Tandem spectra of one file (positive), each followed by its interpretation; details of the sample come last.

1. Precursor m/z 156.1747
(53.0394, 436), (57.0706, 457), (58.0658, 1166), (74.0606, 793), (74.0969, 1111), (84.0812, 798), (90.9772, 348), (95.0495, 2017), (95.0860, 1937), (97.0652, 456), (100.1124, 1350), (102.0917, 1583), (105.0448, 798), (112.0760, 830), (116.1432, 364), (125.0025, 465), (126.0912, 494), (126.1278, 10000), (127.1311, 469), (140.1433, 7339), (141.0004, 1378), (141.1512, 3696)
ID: Ion formula C10H22N+; adduct and structure open. Confidence 0.98. Elutes at 23.7 min.
Peaks:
- 140.1433: C9H18N+ (loss of CH4)
- 126.1278: C8H16N+ (loss of C2H6)
- 100.1124: C6H14N+ (loss of C4H8)
- 84.0812: C5H10N+ (loss of C5H12)
- 74.0969: C4H12N+ (loss of C6H10)
- 58.0658: C3H8N+ (loss of C7H14)
- 57.0706: C4H9+ (loss of C6H13N)
- 53.0394: C4H5+

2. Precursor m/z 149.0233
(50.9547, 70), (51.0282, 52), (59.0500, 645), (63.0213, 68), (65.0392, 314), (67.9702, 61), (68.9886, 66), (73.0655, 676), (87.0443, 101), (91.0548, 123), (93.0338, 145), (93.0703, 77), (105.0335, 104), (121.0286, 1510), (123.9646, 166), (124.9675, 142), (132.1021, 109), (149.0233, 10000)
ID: Ion formula C8H5O3+; adduct and structure open. Confidence 1.00. Elutes at 23.7 min.
Peaks:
- 149.0233: precursor
- 121.0286: C7H5O2+ (loss of CO)
- 105.0335: C7H5O+ (loss of CO2)
- 93.0338: C6H5O+ (loss of C2O2)
- 65.0392: C5H5+ (loss of C3O3)

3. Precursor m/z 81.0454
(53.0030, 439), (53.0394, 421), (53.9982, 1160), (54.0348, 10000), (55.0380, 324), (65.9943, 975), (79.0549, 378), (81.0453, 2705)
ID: No annotation. Elutes at 23.7 min.

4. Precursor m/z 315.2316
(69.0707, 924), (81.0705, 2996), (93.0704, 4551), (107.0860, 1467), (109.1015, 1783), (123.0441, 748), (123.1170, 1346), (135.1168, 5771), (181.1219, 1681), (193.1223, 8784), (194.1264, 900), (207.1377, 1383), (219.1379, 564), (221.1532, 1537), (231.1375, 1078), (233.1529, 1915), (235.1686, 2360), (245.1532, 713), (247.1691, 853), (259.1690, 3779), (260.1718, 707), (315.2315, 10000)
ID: Likely formula C21H30O2 ([M+H]+, ion C21H31O2+). Confidence 0.95. Elutes at 23.8 min.
Peaks:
- 315.2315: precursor
- 259.1690: C17H23O2+ (loss of C4H8)
- 247.1691: C16H23O2+ (loss of C5H8)
- 245.1532: C16H21O2+ (loss of C5H10)
- 235.1686: C15H23O2+ (loss of C6H8)
- 233.1529: C15H21O2+ (loss of C6H10)
- 231.1375: C15H19O2+ (loss of C6H12)
- 221.1532: C14H21O2+ (loss of C7H10)
- 219.1379: C14H19O2+ (loss of C7H12)
- 207.1377: C13H19O2+
- 193.1223: C12H17O2+
- 181.1219: C11H17O2+
- 135.1168: C10H15+
- 123.1170: C9H15+
- 123.0441: C7H7O2+
- 109.1015: C8H13+
- 107.0860: C8H11+
- 93.0704: C7H9+
- 81.0705: C6H9+
- 69.0707: C5H9+
Chance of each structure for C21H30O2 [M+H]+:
- delta9-Tetrahydrocannabinol, CCCCCc1cc(O)c2c(c1)OC(C)(C)C1CCC(C)=CC21 (0.21)
- Cannabidiol, C=C(C)C1CCC(C)=CC1c1c(O)cc(CCCCC)cc1O (0.19)
- Isotetrahydrocannabinol, C=C(C)C1CCC2(C)CC1c1c(O)cc(CCCCC)cc1O2 (0.04)
- C=C(C)C1CCC=C(C)C1c1c(O)cc(CCCCC)cc1O (0.04)
- CC=CC1CCC(C)=CC1c1c(O)cc(CCCCC)cc1O (0.04)
- something else (0.48)

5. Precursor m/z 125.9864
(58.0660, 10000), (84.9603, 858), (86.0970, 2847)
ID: Unknown. Elutes at 23.8 min.

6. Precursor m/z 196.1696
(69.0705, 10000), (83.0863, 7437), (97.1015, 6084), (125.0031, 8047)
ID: Ion formula C12H22NO+; adduct and structure open. Confidence 0.99. Elutes at 23.8 min.
Peaks:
- 97.1015: C7H13+ (loss of C5H9NO)
- 83.0863: C6H11+
- 69.0705: C5H9+

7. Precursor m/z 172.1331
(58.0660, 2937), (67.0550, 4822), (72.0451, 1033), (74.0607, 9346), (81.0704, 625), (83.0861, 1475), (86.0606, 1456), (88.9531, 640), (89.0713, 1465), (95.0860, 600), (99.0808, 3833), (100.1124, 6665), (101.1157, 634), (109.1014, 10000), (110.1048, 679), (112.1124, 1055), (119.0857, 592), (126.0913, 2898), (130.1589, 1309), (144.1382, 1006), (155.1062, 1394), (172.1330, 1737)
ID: Ion formula C9H18NO2+; adduct and structure open. Confidence 1.00. Elutes at 23.8 min.
Peaks:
- 172.1330: precursor
- 155.1062: C9H15O2+ (loss of NH3)
- 119.0857: C9H11+ (loss of 2 H2O + NH3)
- 109.1014: C8H13+ (loss of CH5NO2)
- 99.0808: C6H11O+ (loss of C3H7NO)
- 95.0860: C7H11+ (loss of C2H7NO2)
- 83.0861: C6H11+ (loss of C3H7NO2)
- 81.0704: C6H9+ (loss of C3H9NO2)
- 67.0550: C5H7+

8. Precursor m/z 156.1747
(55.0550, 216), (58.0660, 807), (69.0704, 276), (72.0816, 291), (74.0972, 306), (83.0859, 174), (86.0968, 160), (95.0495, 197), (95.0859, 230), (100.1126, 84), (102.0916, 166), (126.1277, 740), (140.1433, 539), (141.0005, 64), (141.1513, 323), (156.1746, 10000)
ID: Ion formula C10H22N+; adduct and structure open. Confidence 1.00. Elutes at 23.8 min.
Peaks:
- 156.1746: precursor
- 140.1433: C9H18N+ (loss of CH4)
- 126.1277: C8H16N+ (loss of C2H6)
- 100.1126: C6H14N+ (loss of C4H8)
- 86.0968: C5H12N+ (loss of C5H10)
- 83.0859: C6H11+ (loss of C4H11N)
- 74.0972: C4H12N+ (loss of C6H10)
- 72.0816: C4H10N+ (loss of C6H12)
- 69.0704: C5H9+ (loss of C5H13N)
- 58.0660: C3H8N+ (loss of C7H14)
- 55.0550: C4H7+
Chance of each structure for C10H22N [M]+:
- 1,1,4,4-tetramethylazepan-1-ium, CC1(C)CCC[N+](C)(C)CC1 (0.10)
- 1,1,2,2,3,3-hexamethylpyrrolidin-1-ium, CC1(C)CC[N+](C)(C)C1(C)C (0.04)
- something else (0.86)

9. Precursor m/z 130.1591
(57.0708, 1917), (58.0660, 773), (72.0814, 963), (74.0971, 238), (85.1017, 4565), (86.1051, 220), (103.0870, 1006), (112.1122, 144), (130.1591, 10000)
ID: Ion formula C8H20N+; adduct and structure open. Confidence 0.97. Elutes at 23.8 min.
Peaks:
- 130.1591: precursor
- 85.1017: C6H13+ (loss of C2H7N)
- 74.0971: C4H12N+ (loss of C4H8)
- 72.0814: C4H10N+ (loss of C4H10)
- 58.0660: C3H8N+ (loss of C5H12)
- 57.0708: C4H9+ (loss of C4H11N)

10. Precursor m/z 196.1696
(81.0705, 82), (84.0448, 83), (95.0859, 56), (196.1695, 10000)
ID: Ion formula C12H22NO+; adduct and structure open. Confidence 1.00. Elutes at 23.8 min.
Peaks:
- 196.1695: precursor
- 95.0859: C7H11+
- 84.0448: C4H6NO+
- 81.0705: C6H9+

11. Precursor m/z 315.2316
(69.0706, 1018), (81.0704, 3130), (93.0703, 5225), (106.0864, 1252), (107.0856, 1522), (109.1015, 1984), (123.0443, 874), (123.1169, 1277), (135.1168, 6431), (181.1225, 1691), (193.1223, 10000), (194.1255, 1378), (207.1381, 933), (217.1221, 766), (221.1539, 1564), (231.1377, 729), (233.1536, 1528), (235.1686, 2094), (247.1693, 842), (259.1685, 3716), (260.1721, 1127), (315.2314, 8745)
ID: Likely formula C21H30O2 ([M+H]+, ion C21H31O2+). Confidence 0.95. Elutes at 23.8 min.
Peaks:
- 315.2314: precursor
- 259.1685: C17H23O2+ (loss of C4H8)
- 247.1693: C16H23O2+ (loss of C5H8)
- 235.1686: C15H23O2+ (loss of C6H8)
- 233.1536: C15H21O2+ (loss of C6H10)
- 231.1377: C15H19O2+ (loss of C6H12)
- 221.1539: C14H21O2+ (loss of C7H10)
- 217.1221: C14H17O2+ (loss of C7H14)
- 207.1381: C13H19O2+
- 193.1223: C12H17O2+
- 181.1225: C11H17O2+
- 135.1168: C10H15+
- 123.1169: C9H15+
- 123.0443: C7H7O2+
- 109.1015: C8H13+
- 107.0856: C8H11+
- 93.0703: C7H9+
- 81.0704: C6H9+
- 69.0706: C5H9+
Chance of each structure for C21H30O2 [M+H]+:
- delta9-Tetrahydrocannabinol, CCCCCc1cc(O)c2c(c1)OC(C)(C)C1CCC(C)=CC21 (0.21)
- Cannabidiol, C=C(C)C1CCC(C)=CC1c1c(O)cc(CCCCC)cc1O (0.19)
- Isotetrahydrocannabinol, C=C(C)C1CCC2(C)CC1c1c(O)cc(CCCCC)cc1O2 (0.04)
- C=C(C)C1CCC=C(C)C1c1c(O)cc(CCCCC)cc1O (0.04)
- CC=CC1CCC(C)=CC1c1c(O)cc(CCCCC)cc1O (0.04)
- something else (0.48)

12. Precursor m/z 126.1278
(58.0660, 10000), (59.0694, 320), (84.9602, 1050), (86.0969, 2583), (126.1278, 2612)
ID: Ion formula C8H16N+; adduct and structure open. May be an in-source fragment. Confidence 0.98. Elutes at 23.8 min.
Peaks:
- 126.1278: precursor
- 86.0969: C5H12N+ (loss of C3H4)
- 58.0660: C3H8N+ (loss of C5H8)

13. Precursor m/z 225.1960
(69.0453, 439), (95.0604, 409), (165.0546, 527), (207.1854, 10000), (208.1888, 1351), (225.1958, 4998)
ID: Likely formula C13H24N2O ([M+H]+, ion C13H25N2O+). Confidence 0.96. Elutes at 23.8 min.
Peaks:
- 225.1958: precursor
- 207.1854: C13H23N2+ (loss of H2O)
- 95.0604: C5H7N2+
- 69.0453: C3H5N2+
Chance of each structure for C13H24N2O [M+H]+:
- 1-(1H-imidazol-2-yl)decan-1-ol, CCCCCCCCCC(O)c1ncc[nH]1 (0.36)
- 1-(1H-imidazol-2-yl)decan-2-ol, CCCCCCCCC(O)Cc1ncc[nH]1 (0.12)
- CCCCCCCCCC(O)c1cnc[nH]1 (in silico) (0.04)
- something else (0.48)

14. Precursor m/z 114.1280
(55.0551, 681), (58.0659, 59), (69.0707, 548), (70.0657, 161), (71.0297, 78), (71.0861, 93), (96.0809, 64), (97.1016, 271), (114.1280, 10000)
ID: Likely formula C7H15N ([M+H]+, ion C7H16N+). Confidence 0.99. Elutes at 23.8 min.
Peaks:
- 114.1280: precursor
- 97.1016: C7H13+ (loss of NH3)
- 71.0861: C5H11+ (loss of C2H5N)
- 70.0657: C4H8N+ (loss of C3H8)
- 69.0707: C5H9+ (loss of C2H7N)
- 58.0659: C3H8N+ (loss of C4H8)
- 55.0551: C4H7+ (loss of C3H9N)
Chance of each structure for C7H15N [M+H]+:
- Azocane, C1CCCNCCC1 (0.10)
- 2,6-Dimethylpiperidine, CC1CCCC(C)N1 (0.04)
- hept-6-en-1-amine, C=CCCCCCN (0.03)
- N-ethenyl-3-methylbutan-1-amine, C=CNCCC(C)C (0.03)
- something else (0.80)

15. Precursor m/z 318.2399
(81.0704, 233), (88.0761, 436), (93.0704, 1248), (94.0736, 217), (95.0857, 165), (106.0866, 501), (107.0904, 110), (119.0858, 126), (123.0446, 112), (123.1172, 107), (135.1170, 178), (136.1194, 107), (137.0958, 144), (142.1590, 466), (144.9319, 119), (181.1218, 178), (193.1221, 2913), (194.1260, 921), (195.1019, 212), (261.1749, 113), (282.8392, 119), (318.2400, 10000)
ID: Ion formula C18H33NNaO2+; adduct and structure open. Another ion of the same compound would help confirm this. Confidence 0.90. Elutes at 23.9 min.
Peaks:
- 318.2400: precursor
- 193.1221: C12H17O2+
- 181.1218: C11H17O2+
- 142.1590: C9H20N+
- 137.0958: C9H13O+
- 135.1170: C10H15+
- 119.0858: C9H11+
- 106.0866: C4H12NO2+
- 95.0857: C7H11+
- 93.0704: C7H9+
- 88.0761: C4H10NO+
- 81.0704: C6H9+

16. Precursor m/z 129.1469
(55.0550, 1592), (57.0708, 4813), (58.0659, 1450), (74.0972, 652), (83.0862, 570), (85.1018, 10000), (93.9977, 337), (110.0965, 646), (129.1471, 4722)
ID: Not annotated. Elutes at 23.9 min.

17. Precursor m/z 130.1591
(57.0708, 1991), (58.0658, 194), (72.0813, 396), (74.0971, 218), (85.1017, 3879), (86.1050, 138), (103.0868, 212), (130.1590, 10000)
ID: Ion formula C8H20N+; adduct and structure open. Class: Organonitrogen compounds. Confidence 0.97. Elutes at 23.9 min.
Peaks:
- 130.1590: precursor
- 85.1017: C6H13+ (loss of C2H7N)
- 74.0971: C4H12N+ (loss of C4H8)
- 72.0813: C4H10N+ (loss of C4H10)
- 58.0658: C3H8N+ (loss of C5H12)
- 57.0708: C4H9+ (loss of C4H11N)

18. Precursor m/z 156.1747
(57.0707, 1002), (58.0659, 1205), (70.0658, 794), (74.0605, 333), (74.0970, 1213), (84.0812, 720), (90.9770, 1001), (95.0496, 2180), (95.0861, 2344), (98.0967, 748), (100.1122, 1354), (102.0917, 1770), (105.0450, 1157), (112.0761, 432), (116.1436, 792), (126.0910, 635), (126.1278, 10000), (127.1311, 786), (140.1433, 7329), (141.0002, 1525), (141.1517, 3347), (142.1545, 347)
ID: Ion formula C10H22N+; adduct and structure open. Confidence 0.98. Elutes at 23.9 min.
Peaks:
- 140.1433: C9H18N+ (loss of CH4)
- 126.1278: C8H16N+ (loss of C2H6)
- 116.1436: C7H18N+ (loss of C3H4)
- 100.1122: C6H14N+ (loss of C4H8)
- 98.0967: C6H12N+ (loss of C4H10)
- 84.0812: C5H10N+ (loss of C5H12)
- 74.0970: C4H12N+ (loss of C6H10)
- 70.0658: C4H8N+ (loss of C6H14)
- 58.0659: C3H8N+ (loss of C7H14)
- 57.0707: C4H9+ (loss of C6H13N)

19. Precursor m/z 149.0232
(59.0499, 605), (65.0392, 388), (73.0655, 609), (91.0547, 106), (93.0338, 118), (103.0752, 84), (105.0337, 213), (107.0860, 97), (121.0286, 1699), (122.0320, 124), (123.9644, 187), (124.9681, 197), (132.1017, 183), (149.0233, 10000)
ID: Ion formula C8H5O3+; adduct and structure open. Confidence 1.00. Elutes at 23.9 min.
Peaks:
- 149.0233: precursor
- 121.0286: C7H5O2+ (loss of CO)
- 105.0337: C7H5O+ (loss of CO2)
- 93.0338: C6H5O+ (loss of C2O2)
- 65.0392: C5H5+ (loss of C3O3)

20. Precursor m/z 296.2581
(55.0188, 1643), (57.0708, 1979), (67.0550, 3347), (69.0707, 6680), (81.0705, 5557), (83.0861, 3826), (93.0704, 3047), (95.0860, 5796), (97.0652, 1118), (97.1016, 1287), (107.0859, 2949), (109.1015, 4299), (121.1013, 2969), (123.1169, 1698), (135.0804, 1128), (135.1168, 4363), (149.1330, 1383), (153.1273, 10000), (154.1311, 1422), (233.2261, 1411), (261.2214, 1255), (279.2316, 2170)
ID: Ion formula C18H34NO2+; adduct and structure open. Confidence 1.00. Elutes at 23.9 min.
Peaks:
- 279.2316: C18H31O2+ (loss of NH3)
- 261.2214: C18H29O+ (loss of H2O + NH3)
- 233.2261: C17H29+ (loss of CH5NO2)
- 153.1273: C10H17O+
- 149.1330: C11H17+
- 135.1168: C10H15+
- 135.0804: C9H11O+
- 123.1169: C9H15+
- 121.1013: C9H13+
- 109.1015: C8H13+
- 107.0859: C8H11+
- 97.1016: C7H13+
- 97.0652: C6H9O+
- 95.0860: C7H11+
- 93.0704: C7H9+
- 83.0861: C6H11+
- 81.0705: C6H9+
- 69.0707: C5H9+
- 67.0550: C5H7+
- 57.0708: C4H9+
- 55.0188: C3H3O+

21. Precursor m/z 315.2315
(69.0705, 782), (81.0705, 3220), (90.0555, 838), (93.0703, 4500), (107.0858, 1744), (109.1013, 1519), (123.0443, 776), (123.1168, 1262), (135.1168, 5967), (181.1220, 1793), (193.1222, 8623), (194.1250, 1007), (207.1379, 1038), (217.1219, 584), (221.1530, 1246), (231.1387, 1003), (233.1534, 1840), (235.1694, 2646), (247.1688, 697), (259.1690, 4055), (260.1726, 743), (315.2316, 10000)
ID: Likely formula C21H30O2 ([M+H]+, ion C21H31O2+). Confidence 0.95. Elutes at 23.9 min.
Peaks:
- 315.2316: precursor
- 259.1690: C17H23O2+ (loss of C4H8)
- 247.1688: C16H23O2+ (loss of C5H8)
- 235.1694: C15H23O2+ (loss of C6H8)
- 233.1534: C15H21O2+ (loss of C6H10)
- 231.1387: C15H19O2+ (loss of C6H12)
- 221.1530: C14H21O2+ (loss of C7H10)
- 217.1219: C14H17O2+ (loss of C7H14)
- 207.1379: C13H19O2+
- 193.1222: C12H17O2+
- 181.1220: C11H17O2+
- 135.1168: C10H15+
- 123.1168: C9H15+
- 123.0443: C7H7O2+
- 109.1013: C8H13+
- 107.0858: C8H11+
- 93.0703: C7H9+
- 81.0705: C6H9+
- 69.0705: C5H9+
Chance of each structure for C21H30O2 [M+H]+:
- delta9-Tetrahydrocannabinol, CCCCCc1cc(O)c2c(c1)OC(C)(C)C1CCC(C)=CC21 (0.21)
- Cannabidiol, C=C(C)C1CCC(C)=CC1c1c(O)cc(CCCCC)cc1O (0.19)
- Isotetrahydrocannabinol, C=C(C)C1CCC2(C)CC1c1c(O)cc(CCCCC)cc1O2 (0.04)
- C=C(C)C1CCC=C(C)C1c1c(O)cc(CCCCC)cc1O (0.04)
- CC=CC1CCC(C)=CC1c1c(O)cc(CCCCC)cc1O (0.04)
- something else (0.48)

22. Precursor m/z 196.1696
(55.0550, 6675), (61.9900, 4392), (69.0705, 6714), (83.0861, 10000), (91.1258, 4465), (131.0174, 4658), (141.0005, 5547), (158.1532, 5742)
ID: Ion formula C12H22NO+; adduct and structure open. Confidence 1.00. Elutes at 23.9 min.
Peaks:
- 158.1532: C9H20NO+ (loss of C3H2)
- 83.0861: C6H11+
- 69.0705: C5H9+
- 55.0550: C4H7+

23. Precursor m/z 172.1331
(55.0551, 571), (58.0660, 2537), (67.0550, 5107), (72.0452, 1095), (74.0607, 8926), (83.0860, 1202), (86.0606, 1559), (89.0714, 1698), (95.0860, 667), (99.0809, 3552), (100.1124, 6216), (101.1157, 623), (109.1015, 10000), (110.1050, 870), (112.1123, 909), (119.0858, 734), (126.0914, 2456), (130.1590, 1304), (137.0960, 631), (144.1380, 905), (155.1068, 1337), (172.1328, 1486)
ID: Ion formula C9H18NO2+; adduct and structure open. Confidence 1.00. Elutes at 23.9 min.
Peaks:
- 172.1328: precursor
- 155.1068: C9H15O2+ (loss of NH3)
- 137.0960: C9H13O+ (loss of H2O + NH3)
- 119.0858: C9H11+ (loss of 2 H2O + NH3)
- 109.1015: C8H13+ (loss of CH5NO2)
- 99.0809: C6H11O+ (loss of C3H7NO)
- 95.0860: C7H11+ (loss of C2H7NO2)
- 83.0860: C6H11+ (loss of C3H7NO2)
- 67.0550: C5H7+
- 55.0551: C4H7+

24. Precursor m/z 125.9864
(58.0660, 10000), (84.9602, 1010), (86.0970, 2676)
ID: Not annotated. Elutes at 23.9 min.

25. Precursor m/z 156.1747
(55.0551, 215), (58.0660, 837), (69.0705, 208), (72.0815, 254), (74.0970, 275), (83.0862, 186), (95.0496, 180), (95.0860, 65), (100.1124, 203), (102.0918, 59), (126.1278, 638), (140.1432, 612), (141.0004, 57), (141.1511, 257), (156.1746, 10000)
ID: Ion formula C10H22N+; adduct and structure open. Confidence 1.00. Elutes at 24.0 min.
Peaks:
- 156.1746: precursor
- 140.1432: C9H18N+ (loss of CH4)
- 126.1278: C8H16N+ (loss of C2H6)
- 100.1124: C6H14N+ (loss of C4H8)
- 83.0862: C6H11+ (loss of C4H11N)
- 74.0970: C4H12N+ (loss of C6H10)
- 72.0815: C4H10N+ (loss of C6H12)
- 69.0705: C5H9+ (loss of C5H13N)
- 58.0660: C3H8N+ (loss of C7H14)
- 55.0551: C4H7+
Chance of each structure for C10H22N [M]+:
- 1,1,4,4-tetramethylazepan-1-ium, CC1(C)CCC[N+](C)(C)CC1 (0.10)
- 1,1,2,2,3,3-hexamethylpyrrolidin-1-ium, CC1(C)CC[N+](C)(C)C1(C)C (0.04)
- something else (0.86)

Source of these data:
Source given for the study: Water
Preparation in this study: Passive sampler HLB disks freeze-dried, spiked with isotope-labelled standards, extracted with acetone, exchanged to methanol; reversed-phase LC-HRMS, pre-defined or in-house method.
Method: in-house method, reversed-phase LC-HRMS
Material: drinking water passive sampler extract
